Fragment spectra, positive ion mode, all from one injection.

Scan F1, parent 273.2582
81.0701 Th / 202 (C6H9+ loss of C14H24)
95.0859 Th / 324 (C7H11+ loss of C13H22)
107.0859 Th / 191 (C8H11+ loss of C12H22)
109.1015 Th / 263 (C8H13+ loss of C12H20)
119.0857 Th / 150 (C9H11+ loss of C11H22)
121.1014 Th / 190 (C9H13+ loss of C11H20)
147.1170 Th / 162 (C11H15+ loss of C9H18)
161.1325 Th / 193 (C12H17+ loss of C8H16)
217.1953 Th / 193 (C16H25+ loss of C4H8)
273.2579 Th / 999 (C20H33+ precursor)
-> The ion is C20H33+. Elutes at 461 s.

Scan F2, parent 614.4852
57.0701 Th / 328 (C4H9+)
71.0856 Th / 291 (C5H11+)
74.0965 Th / 511
85.1013 Th / 190 (C6H13+)
89.0599 Th / 999 (C4H9O2+)
130.1590 Th / 190
133.0859 Th / 612 (C6H13O3+)
177.1121 Th / 228 (C8H17O4+)
227.2006 Th / 983 (C14H27O2+)
597.4599 Th / 94 (C31H65O10+ loss of NH3)
-> The ion is C31H68NO10+. Elutes at 519 s.

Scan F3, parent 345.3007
69.0699 Th / 468 (C5H9+)
81.0701 Th / 717 (C6H9+)
83.0857 Th / 357 (C6H11+)
95.0858 Th / 999 (C7H11+)
107.0859 Th / 350 (C8H11+)
109.1015 Th / 690 (C8H13+)
121.1014 Th / 349 (C9H13+)
123.1170 Th / 451 (C9H15+)
273.2579 Th / 429 (C20H33+ loss of H8O4)
291.2687 Th / 479 (C20H35O+ loss of 3 H2O)
-> C20H41O4+; most likely C20H40O4 as [M+H]+. No structure assigned. Elutes at 461 s.

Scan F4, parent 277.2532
81.0700 Th / 999 (C6H9+ loss of C13H24O)
93.0702 Th / 208 (C7H9+ loss of C12H24O)
95.0858 Th / 420 (C7H11+ loss of C12H22O)
107.0859 Th / 272 (C8H11+ loss of C11H22O)
109.1015 Th / 275 (C8H13+ loss of C11H20O)
119.0857 Th / 146 (C9H11+ loss of C10H22O)
121.1013 Th / 173 (C9H13+ loss of C10H20O)
125.0962 Th / 215 (C8H13O+ loss of C11H20)
149.1326 Th / 563 (C11H17+ loss of C8H16O)
277.2536 Th / 149 (C19H33O+ precursor)
-> The ion is C19H33O+. Elutes at 474 s.

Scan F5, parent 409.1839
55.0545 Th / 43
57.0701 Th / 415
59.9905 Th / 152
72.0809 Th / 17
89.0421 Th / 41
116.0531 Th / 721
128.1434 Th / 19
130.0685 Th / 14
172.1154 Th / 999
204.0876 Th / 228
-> Unassigned. Elutes at 619 s.

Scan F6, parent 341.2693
81.0701 Th / 274 (C6H9+)
95.0858 Th / 359 (C7H11+)
107.0860 Th / 122 (C8H11+)
109.1015 Th / 439 (C8H13+)
121.1014 Th / 522 (C9H13+)
123.1170 Th / 999 (C9H15+)
139.1117 Th / 135
169.1224 Th / 213 (C10H17O2+ loss of C10H20O2)
305.2482 Th / 259 (C20H33O2+ loss of 2 H2O)
323.2593 Th / 293 (C20H35O3+ loss of H2O)
-> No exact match. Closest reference: FA 20:2 ([M+H]+ 309.2788), shifted by +31.9898 (+O2). Formula C20H36O4, [M+H]+. The link is tentative. Elutes at 480 s.

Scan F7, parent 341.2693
69.0699 Th / 635 (C5H9+)
81.0700 Th / 946 (C6H9+)
95.0858 Th / 634 (C7H11+)
107.0858 Th / 567 (C8H11+)
109.1015 Th / 830 (C8H13+)
121.1013 Th / 999 (C9H13+)
123.1170 Th / 499 (C9H15+)
133.1012 Th / 741 (C10H13+)
305.2478 Th / 612 (C20H33O2+ loss of 2 H2O)
323.2591 Th / 718 (C20H35O3+ loss of H2O)
-> The ion is C20H37O4+. Elutes at 451 s.

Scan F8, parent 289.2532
81.0700 Th / 267 (C6H9+)
93.0702 Th / 90 (C7H9+ loss of C13H24O)
105.0702 Th / 156 (C8H9+ loss of C12H24O)
119.0857 Th / 193 (C9H11+ loss of C11H22O)
121.1013 Th / 80 (C9H13+ loss of C11H20O)
133.1012 Th / 109 (C10H13+ loss of C10H20O)
159.1169 Th / 82 (C12H15+ loss of C8H18O)
161.1325 Th / 999 (C12H17+ loss of C8H16O)
271.2423 Th / 99 (C20H31+ loss of H2O)
289.2527 Th / 191 (C20H33O+ precursor)
-> The ion is C20H33O+. Elutes at 474 s.

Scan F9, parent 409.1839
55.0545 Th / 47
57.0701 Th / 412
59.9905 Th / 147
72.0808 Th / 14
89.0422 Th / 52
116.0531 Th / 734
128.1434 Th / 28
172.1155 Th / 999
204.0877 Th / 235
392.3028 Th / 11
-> Unknown. Elutes at 703 s.

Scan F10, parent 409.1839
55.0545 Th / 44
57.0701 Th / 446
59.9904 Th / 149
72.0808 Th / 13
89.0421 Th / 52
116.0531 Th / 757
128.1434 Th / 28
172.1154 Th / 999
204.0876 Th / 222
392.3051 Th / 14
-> No confident match or formula. Elutes at 598 s.

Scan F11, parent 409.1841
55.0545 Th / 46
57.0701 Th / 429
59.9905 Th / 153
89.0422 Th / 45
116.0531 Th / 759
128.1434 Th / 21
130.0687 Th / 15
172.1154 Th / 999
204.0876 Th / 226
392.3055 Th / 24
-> No confident match or formula. Elutes at 589 s.

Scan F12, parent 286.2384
81.0701 Th / 386 (C6H9+)
99.0444 Th / 131 (C5H7O2+ loss of C11H25NO)
99.0808 Th / 233 (C6H11O+ loss of C10H21NO2)
109.1016 Th / 112 (C8H13+ loss of C8H19NO3)
135.1169 Th / 107 (C10H15+ loss of C6H17NO3)
153.1275 Th / 94 (C10H17O+ loss of C6H15NO2)
177.1275 Th / 90
233.1903 Th / 195 (C16H25O+ loss of 2 H2O + NH3)
251.2009 Th / 999 (C16H27O2+ loss of H2O + NH3)
269.2114 Th / 517 (C16H29O3+ loss of NH3)
-> The ion is C16H32NO3+. Elutes at 443 s.

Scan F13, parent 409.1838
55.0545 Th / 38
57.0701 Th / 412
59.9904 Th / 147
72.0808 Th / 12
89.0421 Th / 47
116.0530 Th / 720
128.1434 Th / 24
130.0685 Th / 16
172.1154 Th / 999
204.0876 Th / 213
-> Unassigned. Elutes at 543 s.

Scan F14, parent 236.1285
58.0654 Th / 135 (C3H8N+ loss of C10H10O3)
60.0810 Th / 36 (C3H10N+ loss of C10H8O3)
131.0491 Th / 36 (C9H7O+ loss of C4H11NO2)
133.0648 Th / 405 (C9H9O+ loss of C4H9NO2)
149.0598 Th / 128 (C9H9O2+ loss of C4H9NO)
177.0546 Th / 274 (C10H9O3+ loss of C3H9N)
177.0906 Th / 15
192.1382 Th / 547 (C12H18NO+ loss of CO2)
218.1176 Th / 14
236.1283 Th / 999 (C13H18NO3+ precursor)
-> The ion is C13H18NO3+. Elutes at 834 s.

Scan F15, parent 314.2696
95.0858 Th / 129 (C7H11+)
109.1015 Th / 481 (C8H13+)
123.1172 Th / 152 (C9H15+ loss of C9H21NO3)
137.0962 Th / 206 (C9H13O+ loss of C9H23NO2)
149.1325 Th / 213 (C11H17+ loss of C7H19NO3)
151.1483 Th / 112 (C11H19+ loss of C7H17NO3)
233.2270 Th / 152 (C17H29+ loss of CH7NO3)
261.2223 Th / 170 (C18H29O+ loss of 2 H2O + NH3)
279.2322 Th / 999 (C18H31O2+ loss of H2O + NH3)
297.2428 Th / 543 (C18H33O3+ loss of NH3)
-> The ion is C18H36NO3+. Elutes at 476 s.

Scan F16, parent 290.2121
71.0493 Th / 251 (C4H7O+)
81.0700 Th / 72 (C6H9+)
133.0646 Th / 197 (C9H9O+ loss of C9H19NO)
169.0859 Th / 208
189.0908 Th / 101 (C12H13O2+ loss of C6H15N)
203.1067 Th / 604 (C13H15O2+ loss of C5H13N)
203.1432 Th / 999 (C14H19O+ loss of C4H9NO)
215.1428 Th / 200 (C15H19O+ loss of C3H9NO)
227.1288 Th / 85
273.1852 Th / 678 (C18H25O2+ loss of NH3)
-> The ion is C18H28NO2+. Elutes at 455 s.

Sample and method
Source given for the study: Cyanobacteria
MS platform: Q Exactive
Study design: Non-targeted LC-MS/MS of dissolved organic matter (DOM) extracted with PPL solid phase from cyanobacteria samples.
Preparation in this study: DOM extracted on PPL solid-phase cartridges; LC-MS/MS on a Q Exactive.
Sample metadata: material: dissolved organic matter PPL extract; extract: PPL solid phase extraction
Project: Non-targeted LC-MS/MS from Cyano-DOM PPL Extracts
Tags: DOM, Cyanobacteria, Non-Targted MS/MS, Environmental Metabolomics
